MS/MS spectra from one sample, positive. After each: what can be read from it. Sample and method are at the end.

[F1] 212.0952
58.066: 1, 59.050: 1, 72.082: 7 [C4H10N+ (loss of C3H8O4S)], 90.092: 17 [C4H12NO+ (loss of C3H6O3S)], 123.011: 12 [C3H7O3S+ (loss of C4H11NO)], 168.069: 5 [C5H14NO3S+ (loss of C2H4O)], 212.096: 100 [C7H18NO4S+ precursor]
Result: Composition C7H18NO4S+; not identified further. It comes off at 12.6 min. Collision energy 35.

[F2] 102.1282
58.066: 5 [C3H8N+ (loss of C3H8)], 60.082: 19 [C3H10N+ (loss of C3H6)], 64.040: 4, 74.061: 6, 74.097: 9 [C4H12N+ (loss of C2H4)], 84.867: 4, 102.128: 100 [C6H16N+ precursor]
Result: Composition C6H16N+; not identified further. Likely class: Organonitrogen compounds. It comes off at 12.7 min. Collision energy 35.

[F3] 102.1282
58.066: 4 [C3H8N+ (loss of C3H8)], 60.082: 14 [C3H10N+ (loss of C3H6)], 74.097: 10 [C4H12N+ (loss of C2H4)], 102.128: 100 [C6H16N+ precursor]
Result: Composition C6H16N+; not identified further. Likely class: Organonitrogen compounds. It comes off at 13.1 min. Collision energy 35.

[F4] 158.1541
53.970: 7, 58.066: 18 [C3H8N+ (loss of C6H12O)], 62.966: 7, 72.082: 19 [C4H10N+ (loss of C5H10O)], 98.097: 12 [C6H12N+ (loss of C3H8O)], 98.968: 8, 102.092: 23 [C5H12NO+ (loss of C4H8)], 158.154: 100 [C9H20NO+ precursor]
Result: Composition C9H20NO+; not identified further. It comes off at 13.6 min. Collision energy 35.

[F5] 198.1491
98.097: 10 [C6H12N+ (loss of C5H8O2)], 100.076: 9 [C5H10NO+ (loss of C6H10O)], 101.061: 6 [C5H9O2+ (loss of C6H11N)], 115.866: 4, 121.102: 17 [C9H13+ (loss of C2H7NO2)], 122.097: 13 [C8H12N+ (loss of C3H8O2)], 123.081: 100 [C8H11O+ (loss of C3H9NO)], 141.091: 8 [C8H13O2+ (loss of C3H7N)], 154.960: 3, 174.985: 4, 180.140: 4 [C11H18NO+ (loss of H2O)], 181.123: 6 [C11H17O2+ (loss of NH3)], 198.149: 24 [C11H20NO2+ precursor]
Result: Composition C11H20NO2+; not identified further. It comes off at 12.5 min. Collision energy 35.

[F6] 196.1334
58.066: 16 [C3H8N+ (loss of C8H10O2)], 60.030: 9, 95.087: 20 [C7H11+ (loss of C4H7NO2)], 97.065: 11 [C6H9O+ (loss of C5H9NO)], 109.102: 90 [C8H13+ (loss of C3H5NO2)], 111.081: 100 [C7H11O+ (loss of C4H7NO)], 122.097: 22 [C8H12N+ (loss of C3H6O2)], 123.081: 34 [C8H11O+ (loss of C3H7NO)], 136.113: 14 [C9H14N+ (loss of C2H4O2)], 137.097: 35 [C9H13O+ (loss of C2H5NO)], 178.124: 17 [C11H16NO+ (loss of H2O)], 179.906: 10, 196.134: 27 [C11H18NO2+ precursor]
Result: Composition C11H18NO2+; not identified further. It comes off at 12.5 min. Collision energy 35.

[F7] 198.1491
98.097: 10 [C6H12N+ (loss of C5H8O2)], 99.081: 3, 100.076: 9 [C5H10NO+ (loss of C6H10O)], 101.060: 12 [C5H9O2+ (loss of C6H11N)], 121.101: 15 [C9H13+ (loss of C2H7NO2)], 122.097: 16 [C8H12N+ (loss of C3H8O2)], 123.081: 100 [C8H11O+ (loss of C3H9NO)], 141.092: 9 [C8H13O2+ (loss of C3H7N)], 174.986: 3, 180.140: 8 [C11H18NO+ (loss of H2O)], 181.099: 3, 181.123: 13 [C11H17O2+ (loss of NH3)], 198.149: 30 [C11H20NO2+ precursor]
Result: Composition C11H20NO2+; not identified further. It comes off at 13.3 min. Collision energy 35.

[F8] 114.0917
68.051: 2 [C4H6N+ (loss of C2H6O)], 69.071: 3 [C5H9+ (loss of CH3NO)], 72.081: 2 [C4H10N+ (loss of C2H2O)], 78.903: 1, 79.055: 8 [C6H7+ (loss of H2O + NH3)], 86.097: 1 [C5H12N+ (loss of CO)], 96.081: 7 [C6H10N+ (loss of H2O)], 97.066: 3 [C6H9O+ (loss of NH3)], 97.077: 1, 103.864: 1, 114.092: 100 [C6H12NO+ precursor]
Result: Ion C6H12NO+, likely [M+H]+ of C6H11NO; structure open. It comes off at 13.3 min. Collision energy 35.
Chance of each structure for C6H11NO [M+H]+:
- Caprolactam, OC1=NCCCCC1 (0.35)
- other (0.65)

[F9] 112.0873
95.061: 100 [C5H7N2+ (loss of NH3)]
Result: Ion C5H10N3+, likely [M+H]+ of C5H9N3; structure open. It comes off at 13.4 min. Collision energy 35.
Chance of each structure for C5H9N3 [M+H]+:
- Histamine, NCCc1c[nH]cn1 (0.15)
- other (0.85)

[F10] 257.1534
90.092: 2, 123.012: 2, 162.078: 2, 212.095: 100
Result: Unknown. It comes off at 12.8 min. Collision energy 35.

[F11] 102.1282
58.066: 6 [C3H8N+ (loss of C3H8)], 60.082: 12 [C3H10N+ (loss of C3H6)], 74.061: 6, 74.097: 9 [C4H12N+ (loss of C2H4)], 102.128: 100 [C6H16N+ precursor]
Result: Composition C6H16N+; not identified further. Likely class: Organonitrogen compounds. It comes off at 13.5 min. Collision energy 35.

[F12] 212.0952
58.066: 1, 59.050: 1, 72.082: 7 [C4H10N+ (loss of C3H8O4S)], 90.092: 16 [C4H12NO+ (loss of C3H6O3S)], 123.011: 11 [C3H7O3S+ (loss of C4H11NO)], 168.069: 5 [C5H14NO3S+ (loss of C2H4O)], 212.096: 100 [C7H18NO4S+ precursor]
Result: Composition C7H18NO4S+; not identified further. It comes off at 12.9 min. Collision energy 35.

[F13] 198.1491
58.036: 2, 98.097: 12 [C6H12N+ (loss of C5H8O2)], 100.077: 11 [C5H10NO+ (loss of C6H10O)], 101.061: 13 [C5H9O2+ (loss of C6H11N)], 121.102: 15 [C9H13+ (loss of C2H7NO2)], 122.097: 24 [C8H12N+ (loss of C3H8O2)], 123.081: 100 [C8H11O+ (loss of C3H9NO)], 140.108: 4 [C8H14NO+ (loss of C3H6O)], 141.092: 5 [C8H13O2+ (loss of C3H7N)], 177.977: 3, 180.139: 8 [C11H18NO+ (loss of H2O)], 181.124: 11 [C11H17O2+ (loss of NH3)], 198.149: 29 [C11H20NO2+ precursor]
Result: Composition C11H20NO2+; not identified further. It comes off at 12.9 min. Collision energy 35.

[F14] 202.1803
62.061: 14 [C2H8NO+ (loss of C9H16O)], 83.036: 8, 95.087: 7 [C7H11+ (loss of C4H13NO2)], 102.092: 100 [C5H12NO+ (loss of C6H12O)], 107.086: 10 [C8H11+ (loss of C3H13NO2)], 202.180: 100 [C11H24NO2+ precursor]
Result: Composition C11H24NO2+; not identified further. It comes off at 12.8 min. Collision energy 35.

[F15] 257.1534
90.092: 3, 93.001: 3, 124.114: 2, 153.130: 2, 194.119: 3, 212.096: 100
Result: Unknown. It comes off at 13.2 min. Collision energy 35.

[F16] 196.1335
93.071: 9 [C7H9+ (loss of C4H9NO2)], 95.086: 21 [C7H11+ (loss of C4H7NO2)], 109.102: 100 [C8H13+ (loss of C3H5NO2)], 111.081: 100 [C7H11O+ (loss of C4H7NO)], 122.097: 35 [C8H12N+ (loss of C3H6O2)], 123.081: 46 [C8H11O+ (loss of C3H7NO)], 136.113: 23 [C9H14N+ (loss of C2H4O2)], 137.096: 51 [C9H13O+ (loss of C2H5NO)], 178.124: 27 [C11H16NO+ (loss of H2O)], 196.134: 24 [C11H18NO2+ precursor]
Result: Composition C11H18NO2+; not identified further. It comes off at 12.9 min. Collision energy 35.

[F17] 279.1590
87.115: 3, 149.024: 100 [C8H5O3+ (loss of C8H18O)], 167.838: 3, 217.035: 3
Result: Composition C16H23O4+; not identified further. Likely class: Benzene and substituted derivatives. It comes off at 13.6 min. Collision energy 35.
Chance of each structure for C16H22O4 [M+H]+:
- Diisobutyl phthalate, CC(C)COC(=O)c1ccccc1C(=O)OCC(C)C (0.30)
- Dibutyl phthalate, CCCCOC(=O)c1ccccc1C(=O)OCCCC (0.08)
- Octyl hydrogen phthalate, CCCCCCCCOC(=O)c1ccccc1C(=O)O (0.06)
- other (0.56)

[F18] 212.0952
59.050: 1, 72.082: 6 [C4H10N+ (loss of C3H8O4S)], 90.092: 17 [C4H12NO+ (loss of C3H6O3S)], 123.011: 12 [C3H7O3S+ (loss of C4H11NO)], 168.069: 5 [C5H14NO3S+ (loss of C2H4O)], 212.095: 100 [C7H18NO4S+ precursor]
Result: Composition C7H18NO4S+; not identified further. Likely class: Organic sulfonic acids and derivatives. It comes off at 13.3 min. Collision energy 35.
Chance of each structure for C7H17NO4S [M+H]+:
- C[N+](C)(CCO)CCCS(=O)(=O)[O-] (0.30)
- other (0.70)

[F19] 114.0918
69.071: 4 [C5H9+ (loss of CH3NO)], 70.066: 1 [C4H8N+ (loss of C2H4O)], 71.030: 2, 72.082: 1 [C4H10N+ (loss of C2H2O)], 79.013: 1, 79.055: 9 [C6H7+ (loss of H2O + NH3)], 96.081: 9 [C6H10N+ (loss of H2O)], 97.066: 3 [C6H9O+ (loss of NH3)], 114.092: 100 [C6H12NO+ precursor]
Result: Composition C6H12NO+; not identified further. It comes off at 12.9 min. Collision energy 35.

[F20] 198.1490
82.028: 3, 91.014: 3, 98.097: 10 [C6H12N+ (loss of C5H8O2)], 100.077: 12 [C5H10NO+ (loss of C6H10O)], 101.039: 3, 101.061: 11 [C5H9O2+ (loss of C6H11N)], 121.102: 15 [C9H13+ (loss of C2H7NO2)], 122.097: 19 [C8H12N+ (loss of C3H8O2)], 123.081: 100 [C8H11O+ (loss of C3H9NO)], 140.108: 4, 141.092: 9 [C8H13O2+ (loss of C3H7N)], 162.832: 3, 167.217: 3, 174.986: 6, 180.139: 5 [C11H18NO+ (loss of H2O)], 181.123: 11 [C11H17O2+ (loss of NH3)], 198.149: 28 [C11H20NO2+ precursor]
Result: Composition C11H20NO2+; not identified further. It comes off at 13.7 min. Collision energy 35.

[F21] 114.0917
69.071: 4 [C5H9+ (loss of CH3NO)], 79.055: 7 [C6H7+ (loss of H2O + NH3)], 86.061: 1 [C4H8NO+ (loss of C2H4)], 96.081: 7 [C6H10N+ (loss of H2O)], 97.066: 3 [C6H9O+ (loss of NH3)], 114.092: 100 [C6H12NO+ precursor]
Result: Composition C6H12NO+; not identified further. It comes off at 12.5 min. Collision energy 35.

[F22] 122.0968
79.055: 1 [C6H7+ (loss of C2H5N)], 81.071: 1 [C6H9+ (loss of C2H3N)], 107.073: 1, 122.097: 100 [C8H12N+ precursor]
Result: Composition C8H12N+; not identified further. It comes off at 12.7 min. Collision energy 35.

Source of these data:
Source: Mus musculus
Acquired on: Thermo Q Exactive Orbitrap
Material: primary NK cells from spleen
Treatment: IL-2 and IL-15 stimulation
Title: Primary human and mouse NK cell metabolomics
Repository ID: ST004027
